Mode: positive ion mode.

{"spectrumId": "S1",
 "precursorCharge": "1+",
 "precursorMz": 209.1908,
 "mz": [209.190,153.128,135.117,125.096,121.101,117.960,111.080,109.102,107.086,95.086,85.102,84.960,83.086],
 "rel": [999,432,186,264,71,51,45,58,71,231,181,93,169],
 "label": ["C14H25O+ precursor","C10H17O+","C10H15+","C8H13O+ (*C#CC(C)(O)CC(C)C)","C9H13+","","C7H11O+","C8H13+","C8H11+","C7H11+","C6H13+","","C6H11+"]}
Result: 2,4,7,9-Tetramethyl-5-decyne-4,7-diol, C14H26O2, [M+H-H2O]+, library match (level 2). SMILES CC(C)CC(C)(O)C#CC(C)(O)CC(C)C. Class: Organooxygen compounds. RT = 3537 s

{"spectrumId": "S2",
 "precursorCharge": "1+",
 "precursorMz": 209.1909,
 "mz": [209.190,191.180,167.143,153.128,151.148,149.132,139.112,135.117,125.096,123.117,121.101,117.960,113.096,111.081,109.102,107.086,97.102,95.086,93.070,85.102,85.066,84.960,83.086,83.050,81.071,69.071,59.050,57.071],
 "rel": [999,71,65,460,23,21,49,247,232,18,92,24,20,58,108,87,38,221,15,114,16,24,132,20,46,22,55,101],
 "label": ["C14H25O+ precursor","C14H23+","C11H19O+","C10H17O+","C11H19+","C11H17+","C9H15O+","C10H15+","C8H13O+ (*C#CC(C)(O)CC(C)C)","C9H15+","C9H13+","","C7H13O+","C7H11O+","C8H13+","C8H11+","C7H13+","C7H11+","C7H9+","C6H13+","C5H9O+","","C6H11+","C5H7O+","C6H9+","C5H9+","C3H7O+","C4H9+ (*CC(C)C)"]}
Result: Putatively 2,4,7,9-Tetramethyl-5-decyne-4,7-diol (C14H26O2, [M+H-H2O]+): CC(C)CC(C)(O)C#CC(C)(O)CC(C)C. Compound class: Organic oxygen compounds / Organooxygen compounds. RT = 3527 s

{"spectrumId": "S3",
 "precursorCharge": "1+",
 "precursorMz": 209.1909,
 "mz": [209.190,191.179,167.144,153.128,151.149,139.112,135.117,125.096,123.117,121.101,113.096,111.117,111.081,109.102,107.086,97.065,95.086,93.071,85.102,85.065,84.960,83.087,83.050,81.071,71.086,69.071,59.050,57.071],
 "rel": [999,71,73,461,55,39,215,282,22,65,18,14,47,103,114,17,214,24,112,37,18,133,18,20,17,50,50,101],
 "label": ["C14H25O+ precursor","C14H23+","C11H19O+","C10H17O+","C11H19+","C9H15O+","C10H15+","C8H13O+ (*C#CC(C)(O)CC(C)C)","C9H15+","C9H13+","C7H13O+","C8H15+","C7H11O+","C8H13+","C8H11+","C6H9O+","C7H11+","C7H9+","C6H13+","C5H9O+","","C6H11+","C5H7O+","C6H9+","C5H11+","C5H9+","C3H7O+","C4H9+ (*CC(C)C)"]}
Result: [M+H-H2O]+ of 2,4,7,9-Tetramethyl-5-decyne-4,7-diol (C14H26O2); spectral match. CC(C)CC(C)(O)C#CC(C)(O)CC(C)C. Compound class: Organic oxygen compounds > Organooxygen compounds. RT = 3524 s

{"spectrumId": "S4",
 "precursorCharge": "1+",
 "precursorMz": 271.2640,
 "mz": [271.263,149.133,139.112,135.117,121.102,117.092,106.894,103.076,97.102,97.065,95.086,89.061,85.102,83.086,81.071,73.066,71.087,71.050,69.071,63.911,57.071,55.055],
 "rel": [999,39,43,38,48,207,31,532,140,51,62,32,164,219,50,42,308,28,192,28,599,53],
 "label": ["C17H35O2+ precursor","C11H17+","C9H15O+","C10H15+","C9H13+","C6H13O2+","","C5H11O2+","C7H13+","C6H9O+","C7H11+","","C6H13+","C6H11+","C6H9+","C4H9O+","C5H11+","C4H7O+","C5H9+","","C4H9+","C4H7+"]}
Result: Level 4: C17H34O2 | [M+H]+. RT = 3551 s

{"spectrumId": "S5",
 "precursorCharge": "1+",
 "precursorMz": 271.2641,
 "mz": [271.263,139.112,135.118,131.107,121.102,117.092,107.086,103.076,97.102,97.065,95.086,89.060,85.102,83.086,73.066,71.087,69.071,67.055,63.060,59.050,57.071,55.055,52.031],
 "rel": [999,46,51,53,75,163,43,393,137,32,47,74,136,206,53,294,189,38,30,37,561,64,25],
 "label": ["C17H35O2+ precursor","C9H15O+","C10H15+","C7H15O2+","C9H13+","C6H13O2+","C8H11+","C5H11O2+","C7H13+","C6H9O+","C7H11+","","C6H13+","C6H11+","C4H9O+","C5H11+","C5H9+","C5H7+","","C3H7O+","C4H9+","C4H7+",""]}
Result: Level 4: C17H34O2 | [M+H]+. RT = 3533 s

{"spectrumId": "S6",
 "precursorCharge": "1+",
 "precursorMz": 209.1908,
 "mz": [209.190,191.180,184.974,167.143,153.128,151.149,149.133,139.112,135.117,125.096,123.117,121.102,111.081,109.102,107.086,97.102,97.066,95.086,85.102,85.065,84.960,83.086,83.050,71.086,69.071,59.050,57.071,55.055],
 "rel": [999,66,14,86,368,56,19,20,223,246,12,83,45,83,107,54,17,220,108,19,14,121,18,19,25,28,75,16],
 "label": ["C14H25O+ precursor","C14H23+","","C11H19O+","C10H17O+","C11H19+","C11H17+","C9H15O+","C10H15+","C8H13O+ (*C#CC(C)(O)CC(C)C)","C9H15+","C9H13+","C7H11O+","C8H13+","C8H11+","C7H13+","C6H9O+","C7H11+","C6H13+","C5H9O+","","C6H11+","C5H7O+","C5H11+","C5H9+","C3H7O+","C4H9+ (*CC(C)C)","C4H7+"]}
Result: [M+H-H2O]+, C14H26O2, CC(C)CC(C)(O)C#CC(C)(O)CC(C)C, 2,4,7,9-Tetramethyl-5-decyne-4,7-diol [level 2]. (Organooxygen compounds). RT = 3520 s

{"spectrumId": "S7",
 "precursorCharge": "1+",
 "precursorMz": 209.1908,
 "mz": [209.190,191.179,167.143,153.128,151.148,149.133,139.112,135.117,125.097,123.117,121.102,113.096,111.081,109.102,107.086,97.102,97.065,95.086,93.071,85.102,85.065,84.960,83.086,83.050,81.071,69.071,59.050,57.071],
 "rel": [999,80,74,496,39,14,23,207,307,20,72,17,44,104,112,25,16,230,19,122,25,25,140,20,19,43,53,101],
 "label": ["C14H25O+ precursor","C14H23+","C11H19O+","C10H17O+","C11H19+","C11H17+","C9H15O+","C10H15+","C8H13O+ (*C#CC(C)(O)CC(C)C)","C9H15+","C9H13+","C7H13O+","C7H11O+","C8H13+","C8H11+","C7H13+","C6H9O+","C7H11+","C7H9+","C6H13+","C5H9O+","","C6H11+","C5H7O+","C6H9+","C5H9+","C3H7O+","C4H9+ (*CC(C)C)"]}
Result: Level 2: 2,4,7,9-Tetramethyl-5-decyne-4,7-diol | C14H26O2 | [M+H-H2O]+ | CC(C)CC(C)(O)C#CC(C)(O)CC(C)C. (Organic oxygen compounds > Organooxygen compounds). RT = 3528 s

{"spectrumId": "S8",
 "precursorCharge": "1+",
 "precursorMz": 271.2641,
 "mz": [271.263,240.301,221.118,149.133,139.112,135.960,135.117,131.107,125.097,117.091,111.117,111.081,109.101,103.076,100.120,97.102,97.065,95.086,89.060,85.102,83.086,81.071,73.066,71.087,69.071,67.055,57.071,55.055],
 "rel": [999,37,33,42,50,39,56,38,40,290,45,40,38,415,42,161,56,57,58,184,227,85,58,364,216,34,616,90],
 "label": ["C17H35O2+ precursor","","","C11H17+","C9H15O+","","C10H15+","C7H15O2+","C8H13O+","C6H13O2+","C8H15+","C7H11O+","C8H13+","C5H11O2+","","C7H13+","C6H9O+","C7H11+","","C6H13+","C6H11+","C6H9+","C4H9O+","C5H11+","C5H9+","C5H7+","C4H9+","C4H7+"]}
Result: Formula C17H34O2 ([M+H]+), rings plus double bonds: 1. No structure assigned. RT = 3563 s

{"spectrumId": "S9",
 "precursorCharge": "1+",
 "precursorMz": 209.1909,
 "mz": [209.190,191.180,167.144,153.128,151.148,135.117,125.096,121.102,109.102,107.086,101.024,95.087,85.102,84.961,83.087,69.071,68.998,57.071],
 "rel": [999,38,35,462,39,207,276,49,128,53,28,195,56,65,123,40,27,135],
 "label": ["C14H25O+ precursor","C14H23+","C11H19O+","C10H17O+","","C10H15+","C8H13O+ (*C#CC(C)(O)CC(C)C)","C9H13+","C8H13+","C8H11+","","C7H11+","C6H13+","","C6H11+","","",""]}
Result: [M+H-H2O]+, C14H26O2, CC(C)CC(C)(O)C#CC(C)(O)CC(C)C, 2,4,7,9-Tetramethyl-5-decyne-4,7-diol [level 2]. Compound class: Organic oxygen compounds / Organooxygen compounds. RT = 3536 s

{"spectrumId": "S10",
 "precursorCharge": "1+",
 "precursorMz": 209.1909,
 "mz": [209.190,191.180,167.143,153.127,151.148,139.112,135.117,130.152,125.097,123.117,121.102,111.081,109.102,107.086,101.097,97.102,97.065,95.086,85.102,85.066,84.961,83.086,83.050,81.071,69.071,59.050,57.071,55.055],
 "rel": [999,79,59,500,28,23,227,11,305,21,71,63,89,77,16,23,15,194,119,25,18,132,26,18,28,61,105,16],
 "label": ["C14H25O+ precursor","C14H23+","C11H19O+","C10H17O+","C11H19+","C9H15O+","C10H15+","","C8H13O+ (*C#CC(C)(O)CC(C)C)","C9H15+","C9H13+","C7H11O+","C8H13+","C8H11+","C6H13O+ (*C(C)(O)CC(C)C)","C7H13+","C6H9O+","C7H11+","C6H13+","C5H9O+","","C6H11+","C5H7O+","C6H9+","C5H9+","C3H7O+","C4H9+ (*CC(C)C)","C4H7+"]}
Result: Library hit: 2,4,7,9-Tetramethyl-5-decyne-4,7-diol; C14H26O2; [M+H-H2O]+; CC(C)CC(C)(O)C#CC(C)(O)CC(C)C. (Organic oxygen compounds / Organooxygen compounds). RT = 3530 s

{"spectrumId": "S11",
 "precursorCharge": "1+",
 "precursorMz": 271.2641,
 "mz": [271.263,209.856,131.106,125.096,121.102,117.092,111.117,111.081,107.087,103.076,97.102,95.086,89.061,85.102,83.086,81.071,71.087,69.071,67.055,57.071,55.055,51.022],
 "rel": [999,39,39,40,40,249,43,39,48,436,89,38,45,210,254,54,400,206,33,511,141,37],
 "label": ["C17H35O2+ precursor","","C7H15O2+","C8H13O+","C9H13+","C6H13O2+","C8H15+","C7H11O+","C8H11+","C5H11O2+","C7H13+","C7H11+","","C6H13+","C6H11+","C6H9+","C5H11+","C5H9+","C5H7+","C4H9+","C4H7+","C4H3+"]}
Result: C17H35O2+ fits the precursor and fragments; [M+H]+ of C17H34O2. Structure not assigned. RT = 3537 s

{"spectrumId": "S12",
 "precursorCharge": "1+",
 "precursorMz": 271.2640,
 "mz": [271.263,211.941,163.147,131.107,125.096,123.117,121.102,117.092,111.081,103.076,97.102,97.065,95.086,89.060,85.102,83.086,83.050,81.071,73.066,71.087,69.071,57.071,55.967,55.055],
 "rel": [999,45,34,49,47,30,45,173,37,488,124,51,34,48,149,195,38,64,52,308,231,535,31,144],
 "label": ["C17H35O2+ precursor","","","C7H15O2+","C8H13O+","C9H15+","C9H13+","C6H13O2+","C7H11O+","C5H11O2+","C7H13+","C6H9O+","C7H11+","","C6H13+","C6H11+","C5H7O+","C6H9+","C4H9O+","C5H11+","C5H9+","C4H9+","","C4H7+"]}
Result: Formula only (level 4): C17H34O2, [M+H]+. RT = 3540 s

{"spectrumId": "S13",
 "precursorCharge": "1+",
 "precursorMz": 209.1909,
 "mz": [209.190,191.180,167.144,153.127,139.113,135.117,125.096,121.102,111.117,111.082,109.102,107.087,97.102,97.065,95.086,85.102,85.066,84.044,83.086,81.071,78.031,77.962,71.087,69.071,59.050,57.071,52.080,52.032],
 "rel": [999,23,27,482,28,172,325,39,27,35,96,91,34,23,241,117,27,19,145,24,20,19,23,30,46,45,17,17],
 "label": ["C14H25O+ precursor","C14H23+","C11H19O+","C10H17O+","C9H15O+","C10H15+","C8H13O+ (*C#CC(C)(O)CC(C)C)","C9H13+","","C7H11O+","C8H13+","C8H11+","","","C7H11+","C6H13+","","","C6H11+","","","","","","","","",""]}
Result: C14H26O2, seen as [M+H-H2O]+. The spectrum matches 2,4,7,9-Tetramethyl-5-decyne-4,7-diol, CC(C)CC(C)(O)C#CC(C)(O)CC(C)C (MSI level 2). Class: Organic oxygen compounds > Organooxygen compounds. RT = 3534 s

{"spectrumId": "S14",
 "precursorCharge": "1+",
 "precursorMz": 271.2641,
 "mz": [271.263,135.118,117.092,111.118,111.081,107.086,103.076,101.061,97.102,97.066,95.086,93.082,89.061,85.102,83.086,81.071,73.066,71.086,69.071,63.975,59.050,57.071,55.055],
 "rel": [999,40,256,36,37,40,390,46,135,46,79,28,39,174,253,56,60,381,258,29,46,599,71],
 "label": ["C17H35O2+ precursor","C10H15+","C6H13O2+","C8H15+","C7H11O+","C8H11+","C5H11O2+","C5H9O2+","C7H13+","C6H9O+","C7H11+","","","C6H13+","C6H11+","C6H9+","C4H9O+","C5H11+","C5H9+","","C3H7O+","C4H9+","C4H7+"]}
Result: Level 4: C17H34O2 | [M+H]+. RT = 3536 s

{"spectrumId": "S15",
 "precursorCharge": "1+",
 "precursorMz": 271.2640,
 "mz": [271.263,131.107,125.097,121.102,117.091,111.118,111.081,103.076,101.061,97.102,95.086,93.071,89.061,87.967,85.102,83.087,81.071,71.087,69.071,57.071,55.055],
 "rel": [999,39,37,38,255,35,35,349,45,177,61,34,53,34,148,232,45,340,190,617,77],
 "label": ["C17H35O2+ precursor","C7H15O2+","C8H13O+","C9H13+","C6H13O2+","C8H15+","C7H11O+","C5H11O2+","C5H9O2+","C7H13+","C7H11+","C7H9+","","","C6H13+","C6H11+","C6H9+","C5H11+","C5H9+","C4H9+","C4H7+"]}
Result: Best formula C17H34O2 as [M+H]+; not identified further. RT = 3549 s

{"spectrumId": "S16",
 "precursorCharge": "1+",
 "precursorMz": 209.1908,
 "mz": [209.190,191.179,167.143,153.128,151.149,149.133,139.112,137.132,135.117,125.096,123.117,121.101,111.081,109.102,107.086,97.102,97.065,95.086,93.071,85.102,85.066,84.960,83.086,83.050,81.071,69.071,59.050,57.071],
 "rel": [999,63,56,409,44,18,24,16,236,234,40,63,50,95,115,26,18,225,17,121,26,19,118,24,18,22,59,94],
 "label": ["C14H25O+ precursor","C14H23+","C11H19O+","C10H17O+","C11H19+","C11H17+","C9H15O+","","C10H15+","C8H13O+ (*C#CC(C)(O)CC(C)C)","C9H15+","C9H13+","C7H11O+","C8H13+","C8H11+","C7H13+","C6H9O+","C7H11+","C7H9+","C6H13+","C5H9O+","","C6H11+","C5H7O+","C6H9+","C5H9+","C3H7O+","C4H9+ (*CC(C)C)"]}
Result: Level 2: 2,4,7,9-Tetramethyl-5-decyne-4,7-diol | C14H26O2 | [M+H-H2O]+ | C(C)(C)CC(C)(O)C#CC(C)(O)CC(C)C. Belongs to Organic oxygen compounds > Organooxygen compounds. RT = 3522 s

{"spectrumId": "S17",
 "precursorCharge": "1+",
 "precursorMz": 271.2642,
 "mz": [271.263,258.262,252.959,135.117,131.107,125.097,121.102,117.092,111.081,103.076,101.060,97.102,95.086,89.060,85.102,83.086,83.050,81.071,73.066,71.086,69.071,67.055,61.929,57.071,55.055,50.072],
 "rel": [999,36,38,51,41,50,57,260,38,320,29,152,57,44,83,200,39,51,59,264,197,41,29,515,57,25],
 "label": ["C17H35O2+ precursor","","","C10H15+","C7H15O2+","C8H13O+","C9H13+","C6H13O2+","C7H11O+","C5H11O2+","C5H9O2+","C7H13+","C7H11+","","C6H13+","C6H11+","C5H7O+","C6H9+","C4H9O+","C5H11+","C5H9+","C5H7+","","C4H9+","C4H7+",""]}
Result: Level 4: C17H34O2 | [M+H]+. RT = 3543 s

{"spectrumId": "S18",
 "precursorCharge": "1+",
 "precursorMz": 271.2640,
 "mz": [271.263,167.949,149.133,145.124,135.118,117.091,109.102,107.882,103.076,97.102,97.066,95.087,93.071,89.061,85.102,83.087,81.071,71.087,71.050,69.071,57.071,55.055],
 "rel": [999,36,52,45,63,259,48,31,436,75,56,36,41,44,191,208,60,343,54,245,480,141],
 "label": ["C17H35O2+ precursor","","C11H17+","C8H17O2+","C10H15+","C6H13O2+","C8H13+","","C5H11O2+","C7H13+","C6H9O+","C7H11+","C7H9+","","C6H13+","C6H11+","C6H9+","C5H11+","C4H7O+","C5H9+","C4H9+","C4H7+"]}
Result: Best formula C17H34O2 as [M+H]+; not identified further. RT = 3561 s

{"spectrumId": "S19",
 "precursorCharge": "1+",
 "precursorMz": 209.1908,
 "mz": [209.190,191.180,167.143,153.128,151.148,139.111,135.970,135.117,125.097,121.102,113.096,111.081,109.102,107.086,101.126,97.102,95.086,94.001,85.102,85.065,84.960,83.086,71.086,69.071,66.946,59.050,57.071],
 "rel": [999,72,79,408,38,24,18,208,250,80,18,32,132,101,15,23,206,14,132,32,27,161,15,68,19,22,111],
 "label": ["C14H25O+ precursor","C14H23+","C11H19O+","C10H17O+","","C9H15O+","","C10H15+","C8H13O+ (*C#CC(C)(O)CC(C)C)","C9H13+","","C7H11O+","C8H13+","C8H11+","","","C7H11+","","C6H13+","","","C6H11+","","","","",""]}
Result: [M+H-H2O]+, C14H26O2, CC(C)CC(C)(O)C#CC(C)(O)CC(C)C, 2,4,7,9-Tetramethyl-5-decyne-4,7-diol [level 2]. (Organic oxygen compounds > Organooxygen compounds). RT = 3533 s

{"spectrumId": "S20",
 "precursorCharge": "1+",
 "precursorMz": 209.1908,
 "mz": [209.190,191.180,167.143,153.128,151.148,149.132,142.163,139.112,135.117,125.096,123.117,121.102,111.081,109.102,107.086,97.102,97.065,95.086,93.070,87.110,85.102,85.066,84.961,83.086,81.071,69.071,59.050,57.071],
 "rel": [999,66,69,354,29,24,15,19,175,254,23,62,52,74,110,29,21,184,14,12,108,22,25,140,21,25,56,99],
 "label": ["C14H25O+ precursor","C14H23+","C11H19O+","C10H17O+","C11H19+","C11H17+","","C9H15O+","C10H15+","C8H13O+ (*C#CC(C)(O)CC(C)C)","C9H15+","C9H13+","C7H11O+","C8H13+","C8H11+","C7H13+","C6H9O+","C7H11+","C7H9+","","C6H13+","C5H9O+","","C6H11+","C6H9+","C5H9+","C3H7O+","C4H9+ (*CC(C)C)"]}
Result: [M+H-H2O]+ of 2,4,7,9-Tetramethyl-5-decyne-4,7-diol (C14H26O2); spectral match. CC(C)CC(C)(O)C#CC(C)(O)CC(C)C. Belongs to Organic oxygen compounds / Organooxygen compounds. RT = 3531 s

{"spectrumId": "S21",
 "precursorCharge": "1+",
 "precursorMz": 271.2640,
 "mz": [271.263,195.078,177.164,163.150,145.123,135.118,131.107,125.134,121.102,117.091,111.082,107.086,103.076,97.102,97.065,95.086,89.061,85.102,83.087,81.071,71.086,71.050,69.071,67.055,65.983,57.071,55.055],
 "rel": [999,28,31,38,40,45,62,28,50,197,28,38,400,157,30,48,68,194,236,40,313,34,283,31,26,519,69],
 "label": ["C17H35O2+ precursor","","","","C8H17O2+","C10H15+","C7H15O2+","C9H17+","C9H13+","C6H13O2+","C7H11O+","C8H11+","C5H11O2+","C7H13+","C6H9O+","C7H11+","","C6H13+","C6H11+","C6H9+","C5H11+","C4H7O+","C5H9+","C5H7+","","C4H9+","C4H7+"]}
Result: C17H35O2+ fits the precursor and fragments; [M+H]+ of C17H34O2. Structure not assigned. RT = 3566 s

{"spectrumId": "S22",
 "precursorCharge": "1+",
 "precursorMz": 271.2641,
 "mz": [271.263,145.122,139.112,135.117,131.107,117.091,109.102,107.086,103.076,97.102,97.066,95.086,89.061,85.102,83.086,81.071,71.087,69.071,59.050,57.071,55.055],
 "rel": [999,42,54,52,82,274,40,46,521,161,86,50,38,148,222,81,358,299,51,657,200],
 "label": ["C17H35O2+ precursor","C8H17O2+","C9H15O+","C10H15+","C7H15O2+","C6H13O2+","C8H13+","C8H11+","C5H11O2+","C7H13+","C6H9O+","C7H11+","","C6H13+","C6H11+","C6H9+","C5H11+","C5H9+","C3H7O+","C4H9+","C4H7+"]}
Result: C17H35O2+ fits the precursor and fragments; [M+H]+ of C17H34O2. Structure not assigned. RT = 3548 s

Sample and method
Organism or sample type: Streptomyces coelicolor
Mass spectrometer: Diones UltiMate 3000
Preparation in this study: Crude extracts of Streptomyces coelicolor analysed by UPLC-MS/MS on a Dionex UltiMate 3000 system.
Data set: Streptomyces data August 2019
Keywords: Streptomyces
